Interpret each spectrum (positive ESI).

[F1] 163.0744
163.0759:100[C10H11O2+ precursor] 147.0897:6 145.0151:6 105.0341:90[C7H5O+ (C3H6O lost)] 77.0506:8 77.0409:40
ID: C10H11O2+; most likely C10H10O2 as [M+H]+. No structure assigned. Eluted at 57 s.
Candidates for C10H10O2 [M+H]+, with the chance of each: Benzoylacetone, CC(=O)CC(=O)c1ccccc1 40% | cyclopropyl benzoate, O=C(OC1CC1)c1ccccc1 5% | 1-(7-methoxycyclohepta-1,3,4,6-tetraen-1-yl)ethanone, COC1=CC=C=CC=C1C(C)=O 4% | not listed 51%

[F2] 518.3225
518.3236:100[C26H49NO7P+ precursor] 501.2195:5 500.3086:11 258.1176:1 184.0740:25[C5H15NO4P+] 166.0599:1 125.0008:3[C2H6O4P+] 104.1076:5[C5H14NO+]
ID: LPC 18:3, C26H48NO7P, [M+H]+; lysophosphatidylcholine by its class-specific fragments. The chain is known only by its carbons and double bonds. Eluted at 64 s.

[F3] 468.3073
468.3046:100[C22H47NO7P+ precursor] 451.1658:6 450.3169:3 450.2981:10[C22H45NO6P+ (H2O lost)] 395.1113:3 285.2417:3[C17H33O3+] 184.0728:38[C5H15NO4P+] 124.9979:3 104.1089:12 86.0979:2
ID: Lipid LPC 14:0 (C22H46NO7P, [M+H]+), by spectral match. Belongs to lysophosphatidylcholine. Eluted at 66 s.

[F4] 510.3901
510.3918:100[C26H57NO6P+ precursor] 184.0736:13[C5H15NO4P+] 166.0638:2[C5H13NO3P+] 124.9978:3 104.1082:12[C5H14NO+] 86.0983:4 60.0836:2
ID: Tentative composition C26H57NO6P+. This ion alone may not settle the call. Eluted at 171 s.

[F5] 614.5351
614.5364:31[C36H72NO6+ precursor] 597.5101:36[C36H69O6+ (NH3 lost)] 579.5049:25 579.4860:36 561.4892:19[C36H65O4+ (2 H2O + NH3 lost)] 317.2699:78[C18H37O4+] 299.2611:25[C21H33N+•] 281.2740:5 281.2486:100[C18H33O2+] 263.2653:7 263.2345:26 245.2279:31[C18H29+] 185.1565:9 179.1765:7 179.1393:9 175.1513:4 165.1254:5 153.1604:4 149.1327:8[C11H17+]
ID: The ion is C36H72NO6+. Eluted at 182 s.

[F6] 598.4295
598.4257:48[C33H60NO8+ precursor] 581.3932:7 545.3914:13 501.4002:5 447.3838:18[C29H51O3+] 405.3713:100[C27H49O2+]
ID: C33H60NO8+; most likely C33H56O8 as [M+NH4]+. No structure assigned. Eluted at 237 s.
Candidates for C33H56O8 [M+NH4]+, with the chance of each: CCCCCCCCCCCCCCCCCCCCCc1cc(O)cc(OC2OC(C(=O)O)C(O)C(O)C2O)c1 (in silico) 21% | not listed 79%

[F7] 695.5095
695.5078:100[C37H73N2NaO6P+ precursor] 636.4373:47[C34H64NNaO6P+ (C3H9N lost)] 580.5356:8 512.4446:34
ID: C37H73N2NaO6P+; most likely C37H73N2O6P as [M+Na]+. No structure assigned. Class: Sphingolipids. Eluted at 272 s.

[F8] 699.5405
699.5425:100[C39H76N2O6P+ precursor] 681.5257:2 601.5264:5 184.0732:47[C5H15NO4P+]
ID: SM 34:3;O2, C39H75N2O6P, [M+H]+; sphingomyelin by its class-specific fragments. Eluted at 298 s.

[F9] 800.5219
800.5289:100[C46H75NO8P+ precursor] 798.0134:5 797.2027:8 782.5601:24 744.4761:8 744.4337:8 688.3936:20 526.2809:4 219.1709:7 184.0724:58[C9H12O4+•] 104.1051:4
ID: Level 3: PC 38:9 | C46H74NO8P | [M+H]+. Eluted at 306 s.

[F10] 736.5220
736.5223:100[C42H75NO7P+ precursor] 706.5112:49 705.5046:6 699.5305:24 698.5466:31 698.5018:8 697.5197:12[C40H74O7P+ (C2HN lost)] 638.4538:6[C36H65NO6P+ (C6H10O lost)] 444.2203:3 184.0724:31[C9H12O4+•]
ID: Lipid: PC O-34:6 (C42H74NO7P, [M+H]+). Eluted at 307 s.

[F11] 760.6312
760.6260:100[C42H87N3O6P+ precursor] 758.2342:2 689.5497:4 198.0845:4 185.0792:2 184.0735:42[C5H15NO4P+] 86.0983:7
ID: The ion is C42H87N3O6P+. Eluted at 307 s.

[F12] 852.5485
852.5526:100[C50H79NO8P+ precursor] 835.5352:5 834.6049:9 791.5093:2 575.5022:43[C37H67O4+] 184.0740:25[C5H15NO4P+]
ID: [M+H]+ of PC 42:11, C50H78NO8P (rule-based lipid annotation). Only the total of carbons and double bonds is known. Eluted at 318 s.

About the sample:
Source: Homo sapiens
Method: QTOF positive mode
Material: plasma
Project: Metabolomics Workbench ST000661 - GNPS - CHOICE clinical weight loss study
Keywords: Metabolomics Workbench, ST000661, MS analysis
